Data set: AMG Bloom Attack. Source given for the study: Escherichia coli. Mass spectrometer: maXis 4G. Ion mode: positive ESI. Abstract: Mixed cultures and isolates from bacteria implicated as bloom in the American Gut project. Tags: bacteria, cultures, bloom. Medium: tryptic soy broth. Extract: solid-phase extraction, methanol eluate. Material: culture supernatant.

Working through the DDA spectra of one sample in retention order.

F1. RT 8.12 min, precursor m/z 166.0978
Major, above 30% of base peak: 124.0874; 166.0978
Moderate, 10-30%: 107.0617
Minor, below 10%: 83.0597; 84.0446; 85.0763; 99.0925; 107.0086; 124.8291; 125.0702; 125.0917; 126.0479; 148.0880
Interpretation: Ion C8H12N3O+, likely [M+H]+ of C8H11N3O; structure open. (p = 0.88).
Peaks:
  166.0978 C8H12N3O+ precursor
  148.0880 C8H10N3+ (loss of H2O)
  125.0702 C6H9N2O+ (loss of C2H3N)
  124.0874 C6H10N3+ (loss of C2H2O)
  107.0617 C6H7N2+ (loss of C2H5NO)
  99.0925 C5H11N2+ (loss of C3HNO)
  85.0763 C4H9N2+ (loss of C4H3NO)
  84.0446 C4H6NO+ (loss of C4H6N2)
  83.0597 C4H7N2+ (loss of C4H5NO)

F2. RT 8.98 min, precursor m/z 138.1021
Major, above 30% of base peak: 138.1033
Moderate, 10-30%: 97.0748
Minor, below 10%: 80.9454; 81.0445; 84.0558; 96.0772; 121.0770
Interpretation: Ion formula C7H12N3+; adduct and structure open. (p = 0.96).
Peaks:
  138.1033 C7H12N3+ precursor
  121.0770 C7H9N2+ (loss of NH3)
  97.0748 C5H9N2+ (loss of C2H3N)
  84.0558 C3H6N3+ (loss of C4H6)
  81.0445 C4H5N2+ (loss of C3H7N)

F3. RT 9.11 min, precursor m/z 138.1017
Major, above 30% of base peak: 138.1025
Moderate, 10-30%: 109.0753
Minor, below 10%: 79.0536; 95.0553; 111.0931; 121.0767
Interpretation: Ion C7H12N3+, likely [M+H]+ of C7H11N3; structure open. (p = 0.92).
Peaks:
  138.1025 C7H12N3+ precursor
  121.0767 C7H9N2+ (loss of NH3)
  111.0931 C6H11N2+ (loss of HCN)
  109.0753 C6H9N2+ (loss of CH3N)
  79.0536 C6H7+ (loss of CH5N3)
Structure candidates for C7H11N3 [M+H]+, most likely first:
  3,5,6,7,8,8a-hexahydropyrido[3,4-d]pyrimidine, C1=NC2CNCCC2=CN1 0.09
  1,2-diazabicyclo[3.2.1]octane-6-carbonitrile, N#CC1CN2CC1CCN2 0.04
  4-methyl-4,5,6,7-tetrahydro-1H-imidazo[4,5-c]pyridine, CC1NCCc2[nH]cnc21 0.04
  none of these 0.83

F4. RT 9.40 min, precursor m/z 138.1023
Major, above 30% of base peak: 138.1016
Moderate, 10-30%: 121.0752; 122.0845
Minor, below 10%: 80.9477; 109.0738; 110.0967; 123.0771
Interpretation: Ion formula C7H12N3+; adduct and structure open. (p = 0.95).
Peaks:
  138.1016 C7H12N3+ precursor
  121.0752 C7H9N2+ (loss of NH3)

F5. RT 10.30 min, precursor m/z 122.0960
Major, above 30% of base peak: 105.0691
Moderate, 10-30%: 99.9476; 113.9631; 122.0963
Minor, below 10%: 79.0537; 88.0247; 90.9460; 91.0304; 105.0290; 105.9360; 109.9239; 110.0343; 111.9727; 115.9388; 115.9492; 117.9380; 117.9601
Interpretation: Ion formula C8H12N+; adduct and structure open. Likely class: Benzene and substituted derivatives. (p = 0.98).
Peaks:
  122.0963 C8H12N+ precursor
  105.0691 C8H9+ (loss of NH3)
  79.0537 C6H7+ (loss of C2H5N)

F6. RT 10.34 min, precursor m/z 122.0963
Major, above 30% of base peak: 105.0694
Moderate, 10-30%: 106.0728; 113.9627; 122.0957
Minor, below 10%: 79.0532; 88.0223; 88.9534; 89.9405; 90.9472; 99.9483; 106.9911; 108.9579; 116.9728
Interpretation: Ion formula C8H12N+; adduct and structure open. (p = 0.98).
Peaks:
  122.0957 C8H12N+ precursor
  105.0694 C8H9+ (loss of NH3)

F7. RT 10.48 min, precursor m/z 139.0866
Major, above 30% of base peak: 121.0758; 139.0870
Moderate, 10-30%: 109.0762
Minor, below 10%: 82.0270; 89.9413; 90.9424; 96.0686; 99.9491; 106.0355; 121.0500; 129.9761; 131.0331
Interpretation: Ion C7H11N2O+, likely [M+H]+ of C7H10N2O; structure open. (p = 0.95).
Peaks:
  139.0870 C7H11N2O+ precursor
  121.0758 C7H9N2+ (loss of H2O)
  109.0762 C6H9N2+ (loss of CH2O)
  82.0270 C4H4NO+ (loss of C3H7N)
Structure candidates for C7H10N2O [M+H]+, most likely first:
  (5-cyclopropyl-1H-imidazol-2-yl)methanol, OCc1ncc(C2CC2)[nH]1 0.20
  4,4a,5,8-tetrahydro-2H-pyrido[2,3-d][1,3]oxazine, C1=CNC2=NCOCC2C1 0.19
  3-(2-methyl-1H-imidazol-5-yl)prop-2-en-1-ol, Cc1ncc(C=CCO)[nH]1 0.14
  none of these 0.47

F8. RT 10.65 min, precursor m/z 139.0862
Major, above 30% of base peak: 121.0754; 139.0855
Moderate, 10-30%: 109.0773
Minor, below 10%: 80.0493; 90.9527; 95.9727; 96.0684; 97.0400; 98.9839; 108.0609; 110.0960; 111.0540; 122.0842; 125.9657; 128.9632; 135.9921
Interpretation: Ion C7H11N2O+, likely [M+H]+ of C7H10N2O; structure open. (p = 0.96).
Peaks:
  139.0855 C7H11N2O+ precursor
  121.0754 C7H9N2+ (loss of H2O)
  111.0540 C5H7N2O+ (loss of C2H4)
  109.0773 C6H9N2+ (loss of CH2O)
  97.0400 C4H5N2O+ (loss of C3H6)
  80.0493 C5H6N+ (loss of C2H5NO)
Structure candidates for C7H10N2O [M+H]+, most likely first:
  CCc1cncc(CO)n1 (in silico) 0.10
  1-hydroxy-N,3-dimethylpyridin-2-imine, CN=c1c(C)cccn1O 0.04
  none of these 0.86

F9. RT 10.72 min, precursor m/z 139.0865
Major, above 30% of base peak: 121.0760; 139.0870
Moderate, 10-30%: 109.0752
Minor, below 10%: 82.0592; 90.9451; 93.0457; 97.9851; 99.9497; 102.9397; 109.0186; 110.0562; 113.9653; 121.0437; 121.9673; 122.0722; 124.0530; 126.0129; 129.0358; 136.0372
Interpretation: Ion C7H11N2O+, likely [M+H]+ of C7H10N2O; structure open. (p = 0.90).
Peaks:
  139.0870 C7H11N2O+ precursor
  121.0760 C7H9N2+ (loss of H2O)
  109.0752 C6H9N2+ (loss of CH2O)
  93.0457 C5H5N2+ (loss of C2H6O)
Structure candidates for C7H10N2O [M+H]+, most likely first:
  3-(2-methyl-1H-imidazol-5-yl)prop-2-en-1-ol, Cc1ncc(C=CCO)[nH]1 0.09
  (5,6-dimethylpyrimidin-4-yl)methanol, Cc1ncnc(CO)c1C 0.08
  CCc1cncc(CO)n1 (in silico) 0.07
  none of these 0.76

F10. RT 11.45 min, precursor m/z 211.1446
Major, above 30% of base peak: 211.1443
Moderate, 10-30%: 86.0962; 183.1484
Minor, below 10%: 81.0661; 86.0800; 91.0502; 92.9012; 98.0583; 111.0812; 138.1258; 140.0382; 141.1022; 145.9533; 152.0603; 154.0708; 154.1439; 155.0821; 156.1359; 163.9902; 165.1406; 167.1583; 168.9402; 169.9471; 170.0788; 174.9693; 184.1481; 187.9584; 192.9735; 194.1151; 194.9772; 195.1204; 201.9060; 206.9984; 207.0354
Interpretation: Ion formula C11H19N2O2+; adduct and structure open. (p = 0.97).
Peaks:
  211.1443 C11H19N2O2+ precursor
  183.1484 C10H19N2O+ (loss of CO)
  155.0821 C7H11N2O2+ (loss of C4H8)
  141.1022 C7H13N2O+ (loss of C4H6O)
  138.1258 C9H16N+ (loss of C2H3NO2)
  111.0812 C7H11O+
  98.0583 C5H8NO+
  91.0502 C2H7N2O2+
  86.0962 C5H12N+
Structure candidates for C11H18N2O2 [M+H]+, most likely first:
  Cyclo(proline-leucine), CC(C)CC1NC(=O)C2CCCN2C1=O 0.10
  none of these 0.90

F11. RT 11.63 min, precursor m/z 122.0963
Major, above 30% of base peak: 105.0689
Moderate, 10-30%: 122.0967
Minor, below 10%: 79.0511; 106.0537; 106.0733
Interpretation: Ion formula C8H12N+; adduct and structure open. (p = 1.00).
Peaks:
  122.0967 C8H12N+ precursor
  105.0689 C8H9+ (loss of NH3)

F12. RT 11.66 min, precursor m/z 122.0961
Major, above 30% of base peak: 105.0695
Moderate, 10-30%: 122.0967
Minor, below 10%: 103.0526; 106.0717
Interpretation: Ion formula C8H12N+; adduct and structure open. (p = 1.00).
Peaks:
  122.0967 C8H12N+ precursor
  105.0695 C8H9+ (loss of NH3)

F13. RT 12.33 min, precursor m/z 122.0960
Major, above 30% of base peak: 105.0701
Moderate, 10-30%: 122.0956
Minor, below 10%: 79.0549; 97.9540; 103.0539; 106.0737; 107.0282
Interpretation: Ion formula C8H12N+; adduct and structure open. (p = 1.00).
Peaks:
  122.0956 C8H12N+ precursor
  105.0701 C8H9+ (loss of NH3)

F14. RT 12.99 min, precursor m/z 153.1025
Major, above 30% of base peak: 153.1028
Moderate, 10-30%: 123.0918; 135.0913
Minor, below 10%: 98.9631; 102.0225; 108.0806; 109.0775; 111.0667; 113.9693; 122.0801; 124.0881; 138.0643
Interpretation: Ion C8H13N2O+, likely [M+H]+ of C8H12N2O; structure open. (p = 0.95).
Peaks:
  153.1028 C8H13N2O+ precursor
  135.0913 C8H11N2+ (loss of H2O)
  123.0918 C7H11N2+ (loss of CH2O)
  108.0806 C7H10N+ (loss of CH3NO)
Structure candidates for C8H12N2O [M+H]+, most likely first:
  CCc1cncc(CCO)n1 (in silico) 0.07
  Cc1cnc(CCO)c(C)n1 (in silico) 0.05
  CCc1cnc(CCO)cn1 (in silico) 0.04
  none of these 0.84
